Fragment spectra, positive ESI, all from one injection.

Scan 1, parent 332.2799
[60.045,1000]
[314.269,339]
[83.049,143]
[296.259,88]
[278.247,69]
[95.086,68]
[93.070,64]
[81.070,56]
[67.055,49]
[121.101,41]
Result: Ion C18H38NO4+, likely [M+H]+ of C18H37NO4; structure open. Confidence 0.94. Retention time: 270 s.
Peak assignments: 314.269 = C18H36NO3+; 296.259 = C18H34NO2+; 278.247 = C18H32NO+; 95.086 = C7H11+; 93.070 = C7H9+; 83.049 = C5H7O+; 81.070 = C6H9+; 67.055 = C5H7+; 60.045 = C2H6NO+
Candidates for C18H37NO4 [M+H]+, with the chance of each: 14% OCC(O)CCCCCCCCCCC1CCC(O)C(CO)N1; 86% other

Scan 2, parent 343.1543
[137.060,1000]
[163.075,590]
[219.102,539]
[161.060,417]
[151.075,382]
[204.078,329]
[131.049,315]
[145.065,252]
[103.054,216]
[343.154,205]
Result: The ion is C20H23O5+. Confidence 1.00. Retention time: 270 s.
Peak assignments: 343.154 = C20H23O5+ precursor; 219.102 = C13H15O3+; 204.078 = C12H12O3+•; 163.075 = C10H11O2+; 161.060 = C10H9O2+; 151.075 = C9H11O2+; 145.065 = C10H9O+; 137.060 = C8H9O2+; 131.049 = C9H7O+; 103.054 = C8H7+

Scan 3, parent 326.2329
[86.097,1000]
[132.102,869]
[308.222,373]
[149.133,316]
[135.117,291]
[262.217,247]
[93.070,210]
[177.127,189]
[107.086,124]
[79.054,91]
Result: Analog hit: 3-hydroxylauroyl leucine | CCCCCCCCCC(O)CC(=O)NC(CC(C)C)C(=O)O | [M+H]+ | delta -4.0313 | -H4. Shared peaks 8, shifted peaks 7. Formula C18H31NO4, [M+H]+. Likely change: four fewer hydrogens (two more double bonds or rings). The scaffold is a hypothesis. Retention time: 274 s.
Peak assignments: 308.222 = C18H30NO3+; 262.217 = C17H28NO+; 177.127 = C12H17O+; 132.102 = C6H14NO2+; 107.086 = C8H11+; 93.070 = C7H9+; 86.097 = C5H12N+; 79.054 = C6H7+

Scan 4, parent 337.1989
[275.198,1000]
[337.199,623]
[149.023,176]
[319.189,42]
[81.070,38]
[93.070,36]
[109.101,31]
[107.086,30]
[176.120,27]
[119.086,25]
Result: Ion C17H30NaO5+, likely [M+Na]+ of C17H30O5; structure open. Confidence 0.92. Retention time: 274 s.
Peak assignments: 337.199 = C17H30NaO5+ precursor; 275.198 = C16H28NaO2+

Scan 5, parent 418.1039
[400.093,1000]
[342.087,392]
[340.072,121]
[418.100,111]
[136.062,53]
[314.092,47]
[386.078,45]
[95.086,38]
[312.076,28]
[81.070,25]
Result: Ion C22H16N3O6+, likely [M+H]+ of C22H15N3O6; structure open. Confidence 0.85. Retention time: 275 s.
Peak assignments: 418.100 = C22H16N3O6+ precursor; 400.093 = C22H14N3O5+; 386.078 = C21H12N3O5+; 342.087 = C20H12N3O3+; 314.092 = C19H12N3O2+

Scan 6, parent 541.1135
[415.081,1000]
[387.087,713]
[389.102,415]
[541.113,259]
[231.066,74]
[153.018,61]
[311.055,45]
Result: C30H20O10, seen as [M+H]+. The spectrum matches Volkensiflavone, O=C1c2c(O)cc(O)cc2OC(c2ccc(O)cc2)C1c1c(O)cc(O)c2c(=O)cc(-c3ccc(O)cc3)oc12 (MSI level 2). Retention time: 275 s.
Peak assignments: 541.113 = C30H21O10+ precursor; 415.081 = C24H15O7+; 389.102 = C23H17O6+; 387.087 = C23H15O6+; 311.055 = C17H11O6+; 231.066 = C13H11O4+; 153.018 = C7H5O4+

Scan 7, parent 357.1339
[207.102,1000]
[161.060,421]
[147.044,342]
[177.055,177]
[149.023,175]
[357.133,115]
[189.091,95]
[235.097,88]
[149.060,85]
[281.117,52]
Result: The ion is C20H21O6+. Confidence 1.00. Retention time: 275 s.
Peak assignments: 357.133 = C20H21O6+ precursor; 281.117 = C18H17O3+; 235.097 = C13H15O4+; 207.102 = C12H15O3+; 189.091 = C12H13O2+; 177.055 = C10H9O3+; 161.060 = C10H9O2+; 149.060 = C9H9O2+; 149.023 = C8H5O3+; 147.044 = C9H7O2+

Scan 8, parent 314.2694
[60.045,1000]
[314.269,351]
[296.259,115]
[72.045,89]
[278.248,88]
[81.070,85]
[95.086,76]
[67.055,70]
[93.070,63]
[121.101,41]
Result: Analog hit: 3-hydroxyhexadecanoyl glycine | CCCCCCCCCCCCCC(O)CC(=O)NCC(=O)O | [M+H]+ | delta -15.9949 | -O. 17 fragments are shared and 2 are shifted. Likely C18H35NO3, observed as [M+H]+. Probably one oxygen fewer (a deoxy form); the site is not known. Treat the relationship as a lead only. Retention time: 276 s.
Peak assignments: 314.269 = C18H36NO3+ precursor; 296.259 = C18H34NO2+; 95.086 = C7H11+; 93.070 = C7H9+; 81.070 = C6H9+; 67.055 = C5H7+; 60.045 = C2H6NO+

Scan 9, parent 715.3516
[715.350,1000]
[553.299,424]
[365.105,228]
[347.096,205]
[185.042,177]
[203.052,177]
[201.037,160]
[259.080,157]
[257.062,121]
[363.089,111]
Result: Ion C33H56NaO15+, likely [M+Na]+ of C33H56O15; structure open. Confidence 0.94. Retention time: 276 s.
Peak assignments: 715.350 = C33H56NaO15+ precursor; 553.299 = C27H46NaO10+; 347.096 = C12H20NaO10+; 259.080 = C9H16NaO7+; 203.052 = C6H12NaO6+; 201.037 = C6H10NaO6+; 185.042 = C6H10NaO5+

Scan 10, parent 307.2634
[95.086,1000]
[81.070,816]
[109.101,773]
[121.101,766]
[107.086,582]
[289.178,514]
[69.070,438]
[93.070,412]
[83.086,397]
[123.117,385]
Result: The ion is C20H35O2+. Confidence 1.00. Retention time: 279 s.
Peak assignments: 123.117 = C9H15+; 109.101 = C8H13+; 107.086 = C8H11+; 95.086 = C7H11+; 93.070 = C7H9+; 83.086 = C6H11+; 81.070 = C6H9+; 69.070 = C5H9+

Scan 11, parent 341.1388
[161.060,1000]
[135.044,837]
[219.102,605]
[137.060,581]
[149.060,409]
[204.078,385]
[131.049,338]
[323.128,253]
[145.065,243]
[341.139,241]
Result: The ion is C20H21O5+. Confidence 1.00. Retention time: 280 s.
Peak assignments: 341.139 = C20H21O5+ precursor; 323.128 = C20H19O4+; 219.102 = C13H15O3+; 204.078 = C12H12O3+•; 161.060 = C10H9O2+; 149.060 = C9H9O2+; 145.065 = C10H9O+; 137.060 = C8H9O2+; 135.044 = C8H7O2+; 131.049 = C9H7O+

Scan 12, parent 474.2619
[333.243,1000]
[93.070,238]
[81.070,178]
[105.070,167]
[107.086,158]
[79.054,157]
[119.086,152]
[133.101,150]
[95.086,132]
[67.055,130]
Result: [M+H]+ of LPE 18:4, C23H40NO7P (rule-based lipid annotation). Retention time: 281 s.
Peak assignments: 333.243 = C21H33O3+; 119.086 = C9H11+; 107.086 = C8H11+; 105.070 = C8H9+; 95.086 = C7H11+; 93.070 = C7H9+; 81.070 = C6H9+; 79.054 = C6H7+; 67.055 = C5H7+

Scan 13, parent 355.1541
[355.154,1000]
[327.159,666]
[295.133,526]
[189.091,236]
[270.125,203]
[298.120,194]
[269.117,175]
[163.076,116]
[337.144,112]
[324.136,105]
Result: The ion is C21H23O5+. Confidence 0.99. Retention time: 284 s.
Peak assignments: 355.154 = C21H23O5+ precursor; 337.144 = C21H21O4+; 327.159 = C20H23O4+; 324.136 = C20H20O4+•; 298.120 = C18H18O4+•; 295.133 = C19H19O3+; 270.125 = C17H18O3+•; 269.117 = C17H17O3+; 189.091 = C12H13O2+; 163.076 = C10H11O2+

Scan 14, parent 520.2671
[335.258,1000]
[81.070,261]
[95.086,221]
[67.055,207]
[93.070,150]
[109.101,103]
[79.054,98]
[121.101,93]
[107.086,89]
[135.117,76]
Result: The ion is C24H43NO9P+. Likely class: Glycerophospholipids. Confidence 0.99. Retention time: 288 s.
Peak assignments: 335.258 = C21H35O3+; 135.117 = C10H15+; 109.101 = C8H13+; 107.086 = C8H11+; 95.086 = C7H11+; 93.070 = C7H9+; 81.070 = C6H9+; 79.054 = C6H7+; 67.055 = C5H7+

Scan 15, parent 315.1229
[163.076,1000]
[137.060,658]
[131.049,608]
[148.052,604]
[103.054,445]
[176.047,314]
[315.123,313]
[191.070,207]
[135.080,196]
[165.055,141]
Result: Ion C18H19O5+, likely [M+H]+ of C18H18O5; structure open. Confidence 1.00. Retention time: 291 s.
Peak assignments: 315.123 = C18H19O5+ precursor; 191.070 = C11H11O3+; 176.047 = C10H8O3+•; 165.055 = C9H9O3+; 163.076 = C10H11O2+; 148.052 = C9H8O2+•; 137.060 = C8H9O2+; 135.080 = C9H11O+; 131.049 = C9H7O+; 103.054 = C8H7+

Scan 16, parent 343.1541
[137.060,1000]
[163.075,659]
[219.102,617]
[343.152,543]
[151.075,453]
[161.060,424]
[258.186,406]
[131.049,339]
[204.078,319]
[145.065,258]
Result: The ion is C20H23O5+. Confidence 1.00. Retention time: 294 s.
Peak assignments: 343.152 = C20H23O5+ precursor; 219.102 = C13H15O3+; 204.078 = C12H12O3+•; 163.075 = C10H11O2+; 161.060 = C10H9O2+; 151.075 = C9H11O2+; 145.065 = C10H9O+; 137.060 = C8H9O2+; 131.049 = C9H7O+

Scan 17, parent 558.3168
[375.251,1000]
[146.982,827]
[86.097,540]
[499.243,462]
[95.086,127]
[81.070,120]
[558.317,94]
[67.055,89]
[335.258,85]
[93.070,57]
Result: Ion C26H50NNaO8P+, likely [M+Na]+ of C26H50NO8P; structure open. Confidence 0.95. Retention time: 295 s.
Peak assignments: 558.317 = C26H50NNaO8P+ precursor; 499.243 = C23H41NaO8P+; 375.251 = C21H36NaO4+; 335.258 = C21H35O3+; 146.982 = C2H5NaO4P+; 95.086 = C7H11+; 93.070 = C7H9+; 86.097 = C5H12N+; 81.070 = C6H9+; 67.055 = C5H7+

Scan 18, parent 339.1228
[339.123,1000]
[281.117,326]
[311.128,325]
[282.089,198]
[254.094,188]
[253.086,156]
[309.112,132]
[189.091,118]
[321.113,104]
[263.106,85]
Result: The ion is C20H19O5+. Confidence 0.99. Retention time: 296 s.
Peak assignments: 339.123 = C20H19O5+ precursor; 321.113 = C20H17O4+; 311.128 = C19H19O4+; 309.112 = C19H17O4+; 282.089 = C17H14O4+•; 281.117 = C18H17O3+; 263.106 = C18H15O2+; 254.094 = C16H14O3+•; 253.086 = C16H13O3+; 189.091 = C12H13O2+

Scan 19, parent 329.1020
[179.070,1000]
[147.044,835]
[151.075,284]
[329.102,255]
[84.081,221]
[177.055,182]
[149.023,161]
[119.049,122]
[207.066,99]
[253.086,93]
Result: Precursor ion composition C18H17O6+; no structure assigned. Retention time: 297 s.
Peak assignments: 329.102 = C18H17O6+ precursor; 253.086 = C16H13O3+; 207.066 = C11H11O4+; 179.070 = C10H11O3+; 177.055 = C10H9O3+; 151.075 = C9H11O2+; 149.023 = C8H5O3+; 147.044 = C9H7O2+; 119.049 = C8H7O+

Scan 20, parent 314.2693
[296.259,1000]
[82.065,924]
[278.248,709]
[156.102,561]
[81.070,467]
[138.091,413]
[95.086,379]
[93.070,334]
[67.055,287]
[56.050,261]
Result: Level 3: related to SPB 17:1;O2, with +CO (+27.9949 Da). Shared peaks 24, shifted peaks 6. Likely C18H35NO3, observed as [M+H]+. The scaffold is a hypothesis. Retention time: 302 s.
Peak assignments: 296.259 = C18H34NO2+; 278.248 = C18H32NO+; 138.091 = C8H12NO+; 95.086 = C7H11+; 93.070 = C7H9+; 82.065 = C5H8N+; 81.070 = C6H9+; 67.055 = C5H7+; 56.050 = C3H6N+

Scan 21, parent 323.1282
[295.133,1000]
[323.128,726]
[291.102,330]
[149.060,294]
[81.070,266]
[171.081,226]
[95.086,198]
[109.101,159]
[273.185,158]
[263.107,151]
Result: The ion is C20H19O4+. Confidence 0.95. Retention time: 303 s.
Peak assignments: 323.128 = C20H19O4+ precursor; 295.133 = C19H19O3+; 291.102 = C19H15O3+; 263.107 = C18H15O2+; 171.081 = C12H11O+; 149.060 = C9H9O2+; 109.101 = C8H13+; 95.086 = C7H11+; 81.070 = C6H9+

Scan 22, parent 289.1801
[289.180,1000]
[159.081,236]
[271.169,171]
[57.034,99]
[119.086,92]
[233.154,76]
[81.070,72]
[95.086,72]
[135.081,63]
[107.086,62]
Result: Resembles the [M+H-2H2O]+ spectrum of FA 18:2;O3 (m/z 293.2111); the precursor differs by -H4. 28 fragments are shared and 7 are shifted. Ion formula C18H25O3+. Treat the relationship as a lead only. Retention time: 313 s.
Peak assignments: 289.180 = C18H25O3+ precursor; 271.169 = C18H23O2+; 159.081 = C11H11O+; 135.081 = C9H11O+; 119.086 = C9H11+; 107.086 = C8H11+; 95.086 = C7H11+; 81.070 = C6H9+

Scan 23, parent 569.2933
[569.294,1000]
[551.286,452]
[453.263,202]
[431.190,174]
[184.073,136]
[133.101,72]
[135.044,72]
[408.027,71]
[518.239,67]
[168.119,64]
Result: No annotation. Retention time: 314 s.

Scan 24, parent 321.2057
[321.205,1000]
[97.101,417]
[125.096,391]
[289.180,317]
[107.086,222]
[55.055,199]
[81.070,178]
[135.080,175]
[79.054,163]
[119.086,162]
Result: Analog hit: FA 18:3;O2 | [M+H-H2O]+ | delta +27.9949 | +CO. (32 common, 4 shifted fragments) Ion formula C19H29O4+. The scaffold is a hypothesis. Retention time: 317 s.
Peak assignments: 321.205 = C19H29O4+ precursor; 135.080 = C9H11O+; 125.096 = C8H13O+; 119.086 = C9H11+; 107.086 = C8H11+; 97.101 = C7H13+; 81.070 = C6H9+; 79.054 = C6H7+; 55.055 = C4H7+

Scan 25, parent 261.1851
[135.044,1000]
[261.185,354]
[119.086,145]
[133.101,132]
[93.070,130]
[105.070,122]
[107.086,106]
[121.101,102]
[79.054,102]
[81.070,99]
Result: The ion is C17H25O2+. Confidence 0.99. Retention time: 321 s.
Peak assignments: 261.185 = C17H25O2+ precursor; 135.044 = C8H7O2+; 119.086 = C9H11+; 107.086 = C8H11+; 105.070 = C8H9+; 93.070 = C7H9+; 81.070 = C6H9+; 79.054 = C6H7+

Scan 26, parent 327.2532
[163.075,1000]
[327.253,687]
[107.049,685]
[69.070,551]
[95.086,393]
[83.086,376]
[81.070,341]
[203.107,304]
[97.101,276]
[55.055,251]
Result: Best ion formula, uncertain: C19H35O4+. This ion alone may not settle the call. Confidence 0.89. Retention time: 321 s.
Peak assignments: 327.253 = C19H35O4+ precursor; 163.075 = C10H11O2+; 107.049 = C7H7O+; 97.101 = C7H13+; 95.086 = C7H11+; 83.086 = C6H11+; 81.070 = C6H9+; 69.070 = C5H9+; 55.055 = C4H7+

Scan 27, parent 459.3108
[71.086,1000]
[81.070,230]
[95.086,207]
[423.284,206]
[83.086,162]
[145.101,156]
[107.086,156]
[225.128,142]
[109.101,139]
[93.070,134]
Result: The ion is C28H43O5+. Confidence 0.99. Retention time: 322 s.
Peak assignments: 225.128 = C16H17O+; 145.101 = C11H13+; 109.101 = C8H13+; 107.086 = C8H11+; 95.086 = C7H11+; 93.070 = C7H9+; 83.086 = C6H11+; 81.070 = C6H9+; 71.086 = C5H11+

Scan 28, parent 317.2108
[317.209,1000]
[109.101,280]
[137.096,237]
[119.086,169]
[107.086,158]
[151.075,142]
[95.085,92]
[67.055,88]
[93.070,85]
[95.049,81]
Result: Tentative: 7-ethenyl-1,4a,7-trimethyl-6-oxo-2,3,4,8,8a,9,10,10a-octahydrophenanthrene-1-carboxylic acid (C20H28O3, [M+H]+), C=CC1(C)CC2CCC3C(C)(C(=O)O)CCCC3(C)C2=CC1=O, or a close isomer. Retention time: 326 s.
Peak assignments: 317.209 = C20H29O3+ precursor; 119.086 = C9H11+; 109.101 = C8H13+; 107.086 = C8H11+; 95.085 = C7H11+; 95.049 = C6H7O+; 93.070 = C7H9+; 67.055 = C5H7+

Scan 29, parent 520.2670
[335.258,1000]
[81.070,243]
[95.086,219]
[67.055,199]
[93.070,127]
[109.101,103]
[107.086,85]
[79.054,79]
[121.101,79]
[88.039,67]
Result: The ion is C24H43NO9P+. Likely class: Glycerophospholipids. Confidence 0.99. Retention time: 329 s.
Peak assignments: 335.258 = C21H35O3+; 109.101 = C8H13+; 107.086 = C8H11+; 95.086 = C7H11+; 93.070 = C7H9+; 88.039 = C3H6NO2+; 81.070 = C6H9+; 79.054 = C6H7+; 67.055 = C5H7+

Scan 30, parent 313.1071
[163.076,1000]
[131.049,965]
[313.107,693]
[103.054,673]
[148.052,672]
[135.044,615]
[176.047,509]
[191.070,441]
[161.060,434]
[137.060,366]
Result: The ion is C18H17O5+. Confidence 1.00. Retention time: 341 s.
Peak assignments: 313.107 = C18H17O5+ precursor; 191.070 = C11H11O3+; 176.047 = C10H8O3+•; 163.076 = C10H11O2+; 161.060 = C10H9O2+; 148.052 = C9H8O2+•; 137.060 = C8H9O2+; 135.044 = C8H7O2+; 131.049 = C9H7O+; 103.054 = C8H7+

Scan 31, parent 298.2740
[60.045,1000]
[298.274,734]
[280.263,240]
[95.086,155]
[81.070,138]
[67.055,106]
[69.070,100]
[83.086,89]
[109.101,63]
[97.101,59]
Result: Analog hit: SPB 17:1;O2 | [M+H]+ | delta +12.0000 | +C. 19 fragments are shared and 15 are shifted. Likely C18H35NO2, observed as [M+H]+. The scaffold is a hypothesis. Retention time: 341 s.
Peak assignments: 298.274 = C18H36NO2+ precursor; 280.263 = C18H34NO+; 109.101 = C8H13+; 97.101 = C7H13+; 95.086 = C7H11+; 83.086 = C6H11+; 81.070 = C6H9+; 69.070 = C5H9+; 67.055 = C5H7+; 60.045 = C2H6NO+

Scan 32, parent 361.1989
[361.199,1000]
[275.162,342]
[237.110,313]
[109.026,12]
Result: Ion C19H30NaO5+, likely [M+Na]+ of C19H30O5; structure open. Confidence 0.97. Retention time: 347 s.
Peak assignments: 361.199 = C19H30NaO5+ precursor; 275.162 = C15H24NaO3+; 237.110 = C11H18NaO4+

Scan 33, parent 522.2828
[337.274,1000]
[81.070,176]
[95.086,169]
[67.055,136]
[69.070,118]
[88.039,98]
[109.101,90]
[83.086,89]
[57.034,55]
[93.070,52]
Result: The ion is C24H45NO9P+. Likely class: Glycerophospholipids. Confidence 0.99. Retention time: 347 s.
Peak assignments: 337.274 = C21H37O3+; 109.101 = C8H13+; 95.086 = C7H11+; 93.070 = C7H9+; 88.039 = C3H6NO2+; 83.086 = C6H11+; 81.070 = C6H9+; 69.070 = C5H9+; 67.055 = C5H7+; 57.034 = C3H5O+

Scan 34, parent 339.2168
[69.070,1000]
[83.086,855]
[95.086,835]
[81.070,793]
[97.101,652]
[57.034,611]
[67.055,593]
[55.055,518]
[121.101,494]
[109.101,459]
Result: The ion is C19H31O5+. Confidence 0.99. Retention time: 350 s.
Peak assignments: 109.101 = C8H13+; 97.101 = C7H13+; 95.086 = C7H11+; 83.086 = C6H11+; 81.070 = C6H9+; 69.070 = C5H9+; 67.055 = C5H7+; 57.034 = C3H5O+; 55.055 = C4H7+

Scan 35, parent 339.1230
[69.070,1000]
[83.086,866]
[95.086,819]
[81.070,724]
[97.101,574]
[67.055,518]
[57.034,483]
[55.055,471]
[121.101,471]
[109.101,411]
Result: The ion is C20H19O5+. Confidence 0.97. Retention time: 351 s.
Peak assignments: 109.101 = C8H13+; 95.086 = C7H11+; 83.086 = C6H11+; 81.070 = C6H9+; 69.070 = C5H9+; 67.055 = C5H7+; 57.034 = C3H5O+; 55.055 = C4H7+

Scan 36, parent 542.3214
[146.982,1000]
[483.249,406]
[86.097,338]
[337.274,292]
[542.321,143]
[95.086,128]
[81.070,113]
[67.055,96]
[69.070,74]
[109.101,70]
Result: Ion C26H50NNaO7P+, likely [M+Na]+ of C26H50NO7P; structure open. Likely class: Glycerophospholipids. Confidence 0.96. Retention time: 360 s.
Peak assignments: 542.321 = C26H50NNaO7P+ precursor; 483.249 = C23H41NaO7P+; 337.274 = C21H37O3+; 146.982 = C2H5NaO4P+; 109.101 = C8H13+; 95.086 = C7H11+; 86.097 = C5H12N+; 81.070 = C6H9+; 69.070 = C5H9+; 67.055 = C5H7+

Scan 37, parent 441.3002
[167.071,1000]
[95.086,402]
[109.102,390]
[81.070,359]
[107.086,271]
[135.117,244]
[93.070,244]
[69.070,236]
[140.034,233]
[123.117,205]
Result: The ion is C28H41O4+. Likely class: Prenol lipids. Confidence 0.99. Retention time: 360 s.
Peak assignments: 167.071 = C9H11O3+; 135.117 = C10H15+; 123.117 = C9H15+; 109.102 = C8H13+; 107.086 = C8H11+; 95.086 = C7H11+; 93.070 = C7H9+; 81.070 = C6H9+; 69.070 = C5H9+

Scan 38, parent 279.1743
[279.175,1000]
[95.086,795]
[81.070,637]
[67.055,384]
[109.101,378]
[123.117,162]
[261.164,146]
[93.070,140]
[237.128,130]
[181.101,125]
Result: The ion is C20H23O+. Confidence 1.00. Retention time: 362 s.
Peak assignments: 279.175 = C20H23O+ precursor; 261.164 = C20H21+; 237.128 = C17H17O+; 181.101 = C14H13+; 123.117 = C9H15+; 109.101 = C8H13+; 95.086 = C7H11+; 93.070 = C7H9+; 81.070 = C6H9+; 67.055 = C5H7+

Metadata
Source given for the study: environmental samples
MS platform: Q Exactive
Study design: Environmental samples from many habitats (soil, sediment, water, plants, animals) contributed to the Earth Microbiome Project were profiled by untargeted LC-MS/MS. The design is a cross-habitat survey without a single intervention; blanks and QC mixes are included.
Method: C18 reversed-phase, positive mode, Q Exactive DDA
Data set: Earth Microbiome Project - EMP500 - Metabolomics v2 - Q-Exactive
